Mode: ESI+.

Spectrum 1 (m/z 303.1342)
(124.076,25.3%) C7H10NO+
(180.102,100.0%) C10H14NO2+
(181.106,11.1%)
(229.134,19.3%) C14H17N2O+ (C2H2O3 lost)
(243.113,12.6%) C14H15N2O2+ (C2H4O2 lost)
(257.129,95.2%) C15H17N2O2+ (CH2O2 lost)
(258.132,16.5%)
(285.124,38.5%) C16H17N2O3+ (H2O lost)
(286.127,7.6%)
(303.134,15.1%) C16H19N2O4+ (precursor)
ID: Composition C16H19N2O4+; not identified further. Estimated probability 0.99. RT 3.0 min.

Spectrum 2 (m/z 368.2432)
(81.070,37.7%) C6H9+
(107.086,26.1%) C8H11+
(109.101,20.5%) C8H13+
(124.076,22.5%)
(251.179,33.0%) C19H23+
(269.190,39.6%) C19H25O+ (CH9NO4 lost)
(297.185,52.3%) C20H25O2+ (H9NO3 lost)
(315.196,100.0%) C20H27O3+ (2 H2O + NH3 lost)
(316.199,23.3%)
(333.206,23.9%) C20H29O4+ (H2O + NH3 lost)
ID: Composition C20H34NO5+; not identified further. Estimated probability 1.00. RT 3.1 min.

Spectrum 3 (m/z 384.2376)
(59.050,62.3%) C3H7O+
(117.055,53.6%) C5H9O3+
(131.086,70.9%) C10H11+
(167.107,58.1%) C10H15O2+
(199.149,74.3%) C15H19+
(239.179,49.9%) C18H23+
(285.185,100.0%) C19H25O2+ (CH9NO4 lost)
(303.196,58.6%) C19H27O3+ (CH7NO3 lost)
(331.191,72.5%) C20H27O4+ (2 H2O + NH3 lost)
(349.202,51.5%) C20H29O5+ (H2O + NH3 lost)
ID: Composition C20H34NO6+; not identified further. Estimated probability 0.98. RT 3.0 min.

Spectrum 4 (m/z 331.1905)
(107.086,19.6%) C8H11+
(147.081,100.0%) C10H11O+
(209.105,30.9%)
(210.113,21.3%)
(255.113,36.5%)
(267.175,39.4%) C19H23O+ (CH2O2 + H2O lost)
(283.108,28.1%)
(301.119,23.1%)
(313.180,27.3%) C20H25O3+ (H2O lost)
(331.191,56.9%) C20H27O4+ (precursor)
ID: Composition C20H27O4+; not identified further. Estimated probability 0.93. RT 3.0 min.
Possible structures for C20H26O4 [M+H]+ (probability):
15-Hydroxy-7-oxodehydroabietic acid, CC(C)(O)c1ccc2c(c1)C(=O)CC1C(C)(C(=O)O)CCCC21C, p=0.15
C=C1C(=O)C23CC1CC=C2C1(C)CCCC(C)(C(=O)O)C1C(O)C3, p=0.03
other, p=0.82

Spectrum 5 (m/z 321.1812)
(83.086,20.7%) C6H11+
(108.081,61.7%) C7H10N+
(126.092,45.8%) C7H12NO+
(136.076,18.8%) C8H10NO+
(150.092,85.5%) C9H12NO+
(168.102,100.0%) C9H14NO2+
(178.087,59.6%) C10H12NO2+
(196.098,26.5%) C10H14NO3+
(275.176,33.2%) C16H23N2O2+ (CH2O2 lost)
(303.171,25.4%) C17H23N2O3+ (H2O lost)
ID: Composition C17H25N2O4+; not identified further. Estimated probability 1.00. RT 3.1 min.

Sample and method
Sample origin: Mus musculus
Acquired on: Q-Exactive
Preparation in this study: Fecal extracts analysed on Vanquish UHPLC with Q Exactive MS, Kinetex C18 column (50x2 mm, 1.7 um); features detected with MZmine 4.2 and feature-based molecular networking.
Genotype: Apoe knockout
Material: feces
Study: ApoEKO IHC mousegut
Repository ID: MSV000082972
